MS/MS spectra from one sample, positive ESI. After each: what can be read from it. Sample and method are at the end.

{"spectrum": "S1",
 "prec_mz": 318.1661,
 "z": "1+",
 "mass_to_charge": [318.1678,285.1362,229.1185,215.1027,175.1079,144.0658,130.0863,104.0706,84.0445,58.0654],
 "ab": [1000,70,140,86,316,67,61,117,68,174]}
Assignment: Ion C13H24N3O6+, likely [M+H]+ of C13H23N3O6; structure open. Confidence 0.84. Elutes at 6.8 min.
Annotated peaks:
58.0654 C3H8N+
84.0445 C4H6NO+
104.0706 C4H10NO2+
130.0863 C6H12NO2+
144.0658 C6H10NO3+
175.1079 C7H15N2O3+
215.1027 C9H15N2O4+
229.1185 C10H17N2O4+ (C3H7NO2 lost)
318.1678 C13H24N3O6+ (precursor)

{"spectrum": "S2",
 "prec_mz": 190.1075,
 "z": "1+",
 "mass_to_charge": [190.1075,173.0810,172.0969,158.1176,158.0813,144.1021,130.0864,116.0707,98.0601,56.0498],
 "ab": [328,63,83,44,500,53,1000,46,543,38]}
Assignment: The ion is C8H16NO4+. Class: Carboxylic acids and derivatives. Confidence 0.99. Elutes at 6.8 min.
Annotated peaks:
98.0601 C5H8NO+ (C3H8O3 lost)
116.0707 C5H10NO2+ (C3H6O2 lost)
130.0864 C6H12NO2+ (C2H4O2 lost)
144.1021 C7H14NO2+ (CH2O2 lost)
158.0813 C7H12NO3+ (CH4O lost)
172.0969 C8H14NO3+ (H2O lost)
173.0810 C8H13O4+ (NH3 lost)
190.1075 C8H16NO4+ (precursor)

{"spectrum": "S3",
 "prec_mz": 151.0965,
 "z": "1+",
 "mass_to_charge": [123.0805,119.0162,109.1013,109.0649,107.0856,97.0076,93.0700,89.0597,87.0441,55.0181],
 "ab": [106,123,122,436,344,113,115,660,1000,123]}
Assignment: The ion is C6H15O4+. Confidence 0.90. Elutes at 6.8 min.
Annotated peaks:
55.0181 C3H3O+ (C3H12O3 lost)
87.0441 C4H7O2+ (C2H8O2 lost)
89.0597 C4H9O2+ (C2H6O2 lost)

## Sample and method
Source given for the study: environmental samples
Study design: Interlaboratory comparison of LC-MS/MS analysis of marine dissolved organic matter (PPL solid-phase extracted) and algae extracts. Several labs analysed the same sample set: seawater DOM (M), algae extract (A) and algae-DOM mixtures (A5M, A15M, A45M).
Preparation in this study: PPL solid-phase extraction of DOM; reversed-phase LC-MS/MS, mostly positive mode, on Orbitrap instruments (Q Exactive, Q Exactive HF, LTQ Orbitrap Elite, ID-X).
Sample: extract: PPL solid-phase extraction; method: laboratory 24; material: algae extract 45% in marine DOM
Project: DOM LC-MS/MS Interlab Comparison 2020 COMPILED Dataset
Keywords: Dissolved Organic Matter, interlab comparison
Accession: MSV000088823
